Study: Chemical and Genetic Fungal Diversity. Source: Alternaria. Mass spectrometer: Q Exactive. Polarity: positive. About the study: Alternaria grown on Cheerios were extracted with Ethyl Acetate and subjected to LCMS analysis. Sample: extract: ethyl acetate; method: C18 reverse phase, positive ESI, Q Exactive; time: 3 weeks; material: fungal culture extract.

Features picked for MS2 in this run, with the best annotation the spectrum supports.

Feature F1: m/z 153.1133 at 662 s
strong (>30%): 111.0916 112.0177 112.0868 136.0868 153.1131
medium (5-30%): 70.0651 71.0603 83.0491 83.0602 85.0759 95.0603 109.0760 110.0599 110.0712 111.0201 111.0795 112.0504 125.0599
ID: The ion is C7H13N4+.

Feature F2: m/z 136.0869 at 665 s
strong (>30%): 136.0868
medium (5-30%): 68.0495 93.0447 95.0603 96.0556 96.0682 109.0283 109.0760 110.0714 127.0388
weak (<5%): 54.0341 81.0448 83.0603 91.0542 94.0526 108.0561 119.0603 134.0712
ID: The ion is C7H10N3+.

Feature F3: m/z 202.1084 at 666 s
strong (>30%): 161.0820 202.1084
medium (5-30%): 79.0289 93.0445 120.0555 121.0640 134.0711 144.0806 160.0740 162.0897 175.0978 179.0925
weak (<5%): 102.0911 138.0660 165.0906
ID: The ion is C10H12N5+.

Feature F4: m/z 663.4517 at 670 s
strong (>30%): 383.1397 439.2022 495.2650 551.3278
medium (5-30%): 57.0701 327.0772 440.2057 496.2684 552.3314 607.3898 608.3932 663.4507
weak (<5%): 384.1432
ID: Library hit: Tris(2,4-di-tert-butylphenyl)phosphate; C42H63O4P; [M+H]+; CC(C)(C)c1ccc(OP(=O)(Oc2ccc(C(C)(C)C)cc2C(C)(C)C)Oc2ccc(C(C)(C)C)cc2C(C)(C)C)c(C(C)(C)C)c1. No standard was run, so an isomer is possible. (Organic acids and derivatives > Organic phosphoric acids and derivatives)

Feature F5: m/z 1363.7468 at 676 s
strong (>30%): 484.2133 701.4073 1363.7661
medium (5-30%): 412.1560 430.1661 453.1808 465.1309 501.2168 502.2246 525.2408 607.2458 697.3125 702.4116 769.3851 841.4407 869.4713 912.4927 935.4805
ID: No confident match or formula.

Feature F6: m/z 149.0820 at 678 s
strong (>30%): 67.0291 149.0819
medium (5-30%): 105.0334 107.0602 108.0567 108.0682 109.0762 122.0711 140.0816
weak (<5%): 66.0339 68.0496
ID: The ion is C7H9N4+.

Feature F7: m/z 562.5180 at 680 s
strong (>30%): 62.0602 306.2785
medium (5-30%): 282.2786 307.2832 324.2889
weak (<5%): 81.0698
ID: Ion C36H68NO3+, likely [M+H]+ of C36H67NO3; structure open. Class: Fatty Acyls.
Chance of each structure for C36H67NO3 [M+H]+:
  CCCCCC=CCC=CCCCCCCCC(=O)NCCOC(=O)CCCCCCCCCCCCCCC (in silico): 0.15
  N-hexadecanoyl-N-(2-hydroxyethyl)octadeca-9,12-dienamide, CCCCCC=CCC=CCCCCCCCC(=O)N(CCO)C(=O)CCCCCCCCCCCCCCC: 0.07
  2-(hexadecanoylamino)ethyl (9Z,12Z)-octadeca-9,12-dienoate, CCCCCC=CCC=CCCCCCCCC(=O)OCCNC(=O)CCCCCCCCCCCCCCC: 0.06
  other: 0.72

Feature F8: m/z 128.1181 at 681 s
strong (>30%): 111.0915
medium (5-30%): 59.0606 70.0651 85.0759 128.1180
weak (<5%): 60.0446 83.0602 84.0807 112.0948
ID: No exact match. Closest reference: 1-Methylhistamine, Cn1cnc(CCN)c1 ([M+H]+ 126.1026), shifted by +2.0157 (+H2). Formula C6H13N3, [M+H]+. The scaffold is a hypothesis.

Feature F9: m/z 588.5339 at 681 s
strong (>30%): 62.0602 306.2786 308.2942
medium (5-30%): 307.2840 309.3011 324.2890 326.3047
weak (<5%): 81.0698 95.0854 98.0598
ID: Ion C38H70NO3+, likely [M+H]+ of C38H69NO3; structure open. Class: Fatty Acyls.
Chance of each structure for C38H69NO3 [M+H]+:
  CCCCCC=CCC=CCCCCCCCC(=O)NCCOC(=O)CCCCCCCC=CCCCCCCCC (in silico): 0.19
  other: 0.81

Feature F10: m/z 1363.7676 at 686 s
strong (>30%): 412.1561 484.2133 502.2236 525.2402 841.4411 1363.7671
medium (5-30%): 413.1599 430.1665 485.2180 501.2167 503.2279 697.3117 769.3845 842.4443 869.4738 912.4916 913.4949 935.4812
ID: Unassigned.

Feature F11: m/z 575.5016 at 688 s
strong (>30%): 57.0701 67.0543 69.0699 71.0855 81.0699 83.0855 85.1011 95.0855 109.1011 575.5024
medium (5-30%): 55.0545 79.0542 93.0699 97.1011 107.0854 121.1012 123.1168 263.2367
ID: Ion C37H67O4+, likely [M+H-H2O]+ of C37H68O5; structure open. Class: Glycerolipids.

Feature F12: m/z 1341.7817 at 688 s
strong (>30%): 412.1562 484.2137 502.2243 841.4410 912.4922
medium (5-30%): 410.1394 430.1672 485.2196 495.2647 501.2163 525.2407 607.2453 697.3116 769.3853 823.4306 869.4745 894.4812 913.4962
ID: Not annotated.

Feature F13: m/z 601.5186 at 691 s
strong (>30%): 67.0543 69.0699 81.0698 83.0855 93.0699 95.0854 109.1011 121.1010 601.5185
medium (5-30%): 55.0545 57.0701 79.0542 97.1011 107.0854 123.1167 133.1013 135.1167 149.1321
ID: Ion C39H69O4+, likely [M+H-H2O]+ of C39H70O5; structure open. Class: Glycerolipids.

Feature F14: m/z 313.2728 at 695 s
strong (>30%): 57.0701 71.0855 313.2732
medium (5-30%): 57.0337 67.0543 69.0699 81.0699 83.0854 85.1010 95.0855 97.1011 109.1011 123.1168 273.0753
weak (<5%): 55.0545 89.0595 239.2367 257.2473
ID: [M+H-H2O]+ of MG 16:0, C19H38O4.

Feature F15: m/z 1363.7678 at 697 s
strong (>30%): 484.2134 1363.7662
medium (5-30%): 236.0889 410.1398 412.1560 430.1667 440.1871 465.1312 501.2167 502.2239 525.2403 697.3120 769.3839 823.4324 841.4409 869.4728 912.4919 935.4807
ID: No annotation.

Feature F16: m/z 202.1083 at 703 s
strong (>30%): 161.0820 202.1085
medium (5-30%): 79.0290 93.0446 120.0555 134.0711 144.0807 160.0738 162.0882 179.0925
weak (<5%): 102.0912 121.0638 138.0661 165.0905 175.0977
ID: The ion is C10H12N5+.

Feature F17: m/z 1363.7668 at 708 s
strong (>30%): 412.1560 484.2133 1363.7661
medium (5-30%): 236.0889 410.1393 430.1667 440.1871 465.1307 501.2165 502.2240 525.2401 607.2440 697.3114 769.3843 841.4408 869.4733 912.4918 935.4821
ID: Not annotated.

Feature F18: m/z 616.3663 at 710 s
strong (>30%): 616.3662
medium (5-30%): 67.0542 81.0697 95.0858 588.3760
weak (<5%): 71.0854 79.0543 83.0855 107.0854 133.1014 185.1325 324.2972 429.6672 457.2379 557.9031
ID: Ion C30H51N5NaO7+, likely [M+Na]+ of C30H51N5O7; structure open. Class: Peptidomimetics. This ion alone may not settle the call.

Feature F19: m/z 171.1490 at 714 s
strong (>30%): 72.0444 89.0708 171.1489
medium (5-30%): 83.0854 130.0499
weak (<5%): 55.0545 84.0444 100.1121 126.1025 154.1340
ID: Ion C9H19N2O+, likely [M+H]+ of C9H18N2O; structure open.
Chance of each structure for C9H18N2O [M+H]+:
  3-Cyclohexyl-1,1-dimethylurea, CN(C)C(=O)NC1CCCCC1: 0.14
  other: 0.86

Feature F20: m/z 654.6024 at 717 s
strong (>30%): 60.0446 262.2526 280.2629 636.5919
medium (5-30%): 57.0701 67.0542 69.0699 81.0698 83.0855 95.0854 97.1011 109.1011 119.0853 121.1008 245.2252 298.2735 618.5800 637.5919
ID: Ion C40H80NO5+, likely [M+H]+ of C40H79NO5; structure open. Class: Sphingolipids.

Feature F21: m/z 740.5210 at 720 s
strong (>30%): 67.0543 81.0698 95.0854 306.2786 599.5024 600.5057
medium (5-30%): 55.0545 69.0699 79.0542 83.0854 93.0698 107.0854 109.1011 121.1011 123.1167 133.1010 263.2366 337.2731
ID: phosphatidylethanolamine; PE 36:4; C41H74NO8P; [M+H]+.

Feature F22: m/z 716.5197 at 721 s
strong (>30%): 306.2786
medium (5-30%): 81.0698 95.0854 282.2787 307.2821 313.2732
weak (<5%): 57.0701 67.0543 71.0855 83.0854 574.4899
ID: The ion is C39H75NO8P+. Class: Glycerophospholipids.

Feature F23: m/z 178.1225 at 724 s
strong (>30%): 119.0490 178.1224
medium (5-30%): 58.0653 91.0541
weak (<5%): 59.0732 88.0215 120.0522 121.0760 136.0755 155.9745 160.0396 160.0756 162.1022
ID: The ion is C11H16NO+.
Chance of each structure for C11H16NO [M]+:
  (3-formylphenyl)methyl-trimethylazanium, C[N+](C)(C)Cc1cccc(C=O)c1: 0.20
  (2-formylphenyl)methyl-trimethylazanium, C[N+](C)(C)Cc1ccccc1C=O: 0.20
  trimethyl(phenacyl)azanium, C[N+](C)(C)CC(=O)c1ccccc1: 0.16
  (4-formylphenyl)methyl-trimethylazanium, C[N+](C)(C)Cc1ccc(C=O)cc1: 0.04
  other: 0.40

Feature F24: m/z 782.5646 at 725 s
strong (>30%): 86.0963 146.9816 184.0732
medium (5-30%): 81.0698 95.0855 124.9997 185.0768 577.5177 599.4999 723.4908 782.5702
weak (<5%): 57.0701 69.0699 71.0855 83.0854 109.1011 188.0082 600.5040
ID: The ion is C42H82NNaO8P+. Class: Glycerophospholipids.

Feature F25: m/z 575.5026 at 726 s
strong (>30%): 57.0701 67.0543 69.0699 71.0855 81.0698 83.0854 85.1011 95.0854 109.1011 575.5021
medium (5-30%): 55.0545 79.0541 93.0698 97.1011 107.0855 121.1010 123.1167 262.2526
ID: Ion C37H67O4+, likely [M+H-H2O]+ of C37H68O5; structure open. Class: Glycerolipids.

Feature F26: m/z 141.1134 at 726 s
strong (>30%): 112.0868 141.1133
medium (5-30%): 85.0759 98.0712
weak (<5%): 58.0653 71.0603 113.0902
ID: Methenamine, C6H12N4, [M+H]+, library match (level 2). SMILES C1N2CN3CN1CN(C2)C3 A positional isomer or stereoisomer could give the same spectrum. Class: Triazinanes.

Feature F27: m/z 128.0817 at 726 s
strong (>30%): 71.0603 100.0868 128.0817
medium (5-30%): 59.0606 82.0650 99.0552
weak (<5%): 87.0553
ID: Ion C5H10N3O+, likely [M+H]+ of C5H9N3O; structure open.

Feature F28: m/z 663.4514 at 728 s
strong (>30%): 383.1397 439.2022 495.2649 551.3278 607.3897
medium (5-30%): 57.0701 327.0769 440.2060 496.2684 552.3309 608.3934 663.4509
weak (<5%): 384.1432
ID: C42H63O4P, seen as [M+H]+. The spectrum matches Tris(2,4-di-tert-butylphenyl)phosphate, CC(C)(C)c1ccc(OP(=O)(Oc2ccc(C(C)(C)C)cc2C(C)(C)C)Oc2ccc(C(C)(C)C)cc2C(C)(C)C)c(C(C)(C)C)c1 (MSI level 2). (Organic phosphoric acids and derivatives)
